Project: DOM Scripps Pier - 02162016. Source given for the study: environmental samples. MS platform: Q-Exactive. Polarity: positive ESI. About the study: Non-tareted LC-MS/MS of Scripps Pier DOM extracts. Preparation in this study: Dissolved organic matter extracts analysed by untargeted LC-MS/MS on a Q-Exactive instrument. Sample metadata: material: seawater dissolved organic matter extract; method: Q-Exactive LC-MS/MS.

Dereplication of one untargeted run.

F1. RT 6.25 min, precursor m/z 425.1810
93.0700=61[C7H9+] 95.0493=60[C6H7O+] 109.0650=76[C7H9O+] 135.0804=58[C9H11O+] 173.0961=57[C12H13O+] 203.1072=61[C13H15O2+] 227.1074=59[C15H15O2+] 241.1230=66[C16H17O2+] 283.1330=65[C18H19O3+] 287.1276=65[C17H19O4+] 301.1430=86[C18H21O4+] 329.1387=84[C19H21O5+ loss of C2H8O4] 343.1546=66[C20H23O5+ loss of CH6O4] 347.1497=78[C19H23O6+ loss of C2H6O3] 361.1647=63[C20H25O6+ loss of CH2O2 + H2O] 389.1601=86[C21H25O7+ loss of 2 H2O] 407.1707=100[C21H27O8+ loss of H2O] 425.1851=77[C21H29O9+ (precursor)]
ID: Ion C21H29O9+, likely [M+H]+ of C21H28O9; structure open.

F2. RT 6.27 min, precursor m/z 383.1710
133.1015=51[C10H13+] 171.1174=50[C13H15+] 189.0910=53[C12H13O2+] 203.1067=48[C13H15O2+] 217.1227=58[C14H17O2+] 227.1077=49 245.1166=58[C15H17O3+] 259.1329=87[C16H19O3+] 273.1122=53[C16H17O4+] 273.1485=51[C17H21O3+] 287.1280=68[C17H19O4+ loss of C2H8O4] 301.1433=73[C18H21O4+ loss of CH6O4] 305.1385=81[C17H21O5+ loss of C2H6O3] 319.1541=100[C18H23O5+ loss of CH2O2 + H2O] 333.1332=47[C18H21O6+ loss of CH6O2] 347.1492=77[C19H23O6+ loss of 2 H2O] 365.1602=100[C19H25O7+ loss of H2O] 383.1713=73[C19H27O8+ (precursor)]
ID: Ion C19H27O8+, likely [M+H]+ of C19H26O8; structure open.

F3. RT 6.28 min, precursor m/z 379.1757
145.1015=24[C11H13+] 171.1169=25[C13H15+] 227.1074=25[C15H15O2+] 241.1230=29[C16H17O2+] 255.1382=34[C17H19O2+] 269.1537=26[C18H21O2+] 273.1479=29[C17H21O3+] 283.1329=28[C18H19O3+ loss of C2H8O4] 287.1642=29[C18H23O3+ loss of C2H4O4] 297.1486=36[C19H21O3+ loss of CH6O4] 301.1434=45[C18H21O4+ loss of C2H6O3] 315.1590=54[C19H23O4+ loss of CH2O2 + H2O] 319.1547=28[C18H23O5+ loss of C2H4O2] 333.1703=40[C19H25O5+ loss of CH2O2] 343.1544=48[C20H23O5+ loss of 2 H2O] 361.1277=27 361.1653=76[C20H25O6+ loss of H2O] 379.1758=100[C20H27O7+ (precursor)]
ID: Ion formula C20H27O7+; adduct and structure open.

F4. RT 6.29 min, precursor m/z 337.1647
157.1015=18[C12H13+] 159.1174=17[C12H15+] 171.1172=22[C13H15+] 177.0913=22[C11H13O2+] 185.1326=17[C14H17+] 203.1074=17[C13H15O2+] 213.1275=20[C15H17O+] 217.1224=19[C14H17O2+] 231.1380=26[C15H19O2+] 245.1171=17[C15H17O3+ loss of C3H8O3] 245.1537=22[C16H21O2+ loss of C2H4O4] 255.1380=22[C17H19O2+ loss of CH6O4] 259.1329=27[C16H19O3+ loss of C2H6O3] 273.1485=40[C17H21O3+ loss of CH2O2 + H2O] 291.1587=36[C17H23O4+ loss of CH2O2] 301.1432=37[C18H21O4+ loss of 2 H2O] 319.1541=61[C18H23O5+ loss of H2O] 337.1652=100[C18H25O6+ (precursor)]
ID: Ion formula C18H25O6+; adduct and structure open.

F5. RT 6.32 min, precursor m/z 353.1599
119.0857=32[C9H11+] 173.0966=32[C12H13O+] 175.1120=45[C12H15O+] 187.1120=41[C13H15O+] 201.1278=32[C14H17O+] 215.1073=38[C14H15O2+] 229.1230=42[C15H17O2+] 243.1385=39[C16H19O2+] 247.1332=35[C15H19O3+] 257.1176=38[C16H17O3+ loss of C2H8O4] 275.1284=46[C16H19O4+ loss of C2H6O3] 275.1645=41[C17H23O3+ loss of CH2O4] 289.1436=66[C17H21O4+ loss of CH2O2 + H2O] 307.1541=40[C17H23O5+ loss of CH2O2] 317.1386=44[C18H21O5+ loss of 2 H2O] 335.1494=73[C18H23O6+ loss of H2O] 335.1857=32 353.1589=100[C18H25O7+ (precursor)]
ID: Ion C18H25O7+, likely [M+H]+ of C18H24O7; structure open.

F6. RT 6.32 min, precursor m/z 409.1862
119.0861=40[C9H11+] 173.0962=38[C12H13O+] 215.1072=43[C14H15O2+] 229.1227=43[C15H17O2+] 243.1388=39[C16H19O2+] 257.1536=38[C17H21O2+] 271.1329=48[C17H19O3+] 285.1481=51[C18H21O3+] 299.1276=41[C18H19O4+] 299.1638=49[C19H23O3+] 313.1430=40[C19H21O4+ loss of C2H8O4] 327.1590=57[C20H23O4+ loss of CH6O4] 331.1542=50[C19H23O5+ loss of C2H6O3] 345.1704=70[C20H25O5+ loss of CH2O2 + H2O] 373.1651=77[C21H25O6+ loss of 2 H2O] 377.1176=35 391.1767=82[C21H27O7+ loss of H2O] 409.1871=100[C21H29O8+ (precursor)]
ID: Ion C21H29O8+, likely [M+H]+ of C21H28O8; structure open.
Possible structures for C21H28O8 [M+H]+ (probability): 7% COC1=CC(=O)C2CC3OC(=O)CC4C(C)(O)C(OC)C(O)C(C2(C)C1=O)C34C | 7% COC1=C(C)C2(O)CC(=O)OC3CC4C(C)C(O)C(O)C(=O)C4(C)C(C1=O)C32C (in silico) | 86% none of these

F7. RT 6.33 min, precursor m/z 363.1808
157.1015=30[C12H13+] 173.0964=29[C12H13O+] 225.1281=27[C16H17O+] 229.1227=26[C15H17O2+] 243.1382=27[C16H19O2+] 257.1175=24[C16H17O3+] 257.1539=29[C17H21O2+] 271.1335=24[C17H19O3+ loss of C3H8O3] 281.1536=26[C19H21O2+ loss of CH6O4] 285.1488=33[C18H21O3+ loss of C2H6O3] 299.1282=33[C18H19O4+ loss of C2H8O2] 299.1643=63[C19H23O3+ loss of CH2O2 + H2O] 317.1387=34[C18H21O5+ loss of C2H6O] 317.1755=44[C19H25O4+ loss of CH2O2] 327.1596=42[C20H23O4+ loss of 2 H2O] 345.1339=36 345.1710=75[C20H25O5+ loss of H2O] 363.1814=100[C20H27O6+ (precursor)]
ID: Ion formula C20H27O6+; adduct and structure open.

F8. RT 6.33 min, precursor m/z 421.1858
109.0652=30[C7H9O+] 119.0857=27[C9H11+] 121.1014=25[C9H13+] 255.1380=26[C17H19O2+] 269.1518=27 283.1333=30[C18H19O3+] 297.1486=30[C19H21O3+] 311.1638=28[C20H23O3+] 315.1593=26[C19H23O4+] 325.1440=27[C20H21O4+ loss of C2H8O4] 329.1753=29[C20H25O4+ loss of C2H4O4] 339.1598=41[C21H23O4+ loss of CH6O4] 343.1549=38[C20H23O5+ loss of C2H6O3] 357.1705=53[C21H25O5+ loss of CH2O2 + H2O] 375.1822=27 385.1635=41 403.1768=56[C22H27O7+ loss of H2O] 421.1881=100[C22H29O8+ (precursor)]
ID: Ion C22H29O8+, likely [M+H]+ of C22H28O8; structure open.
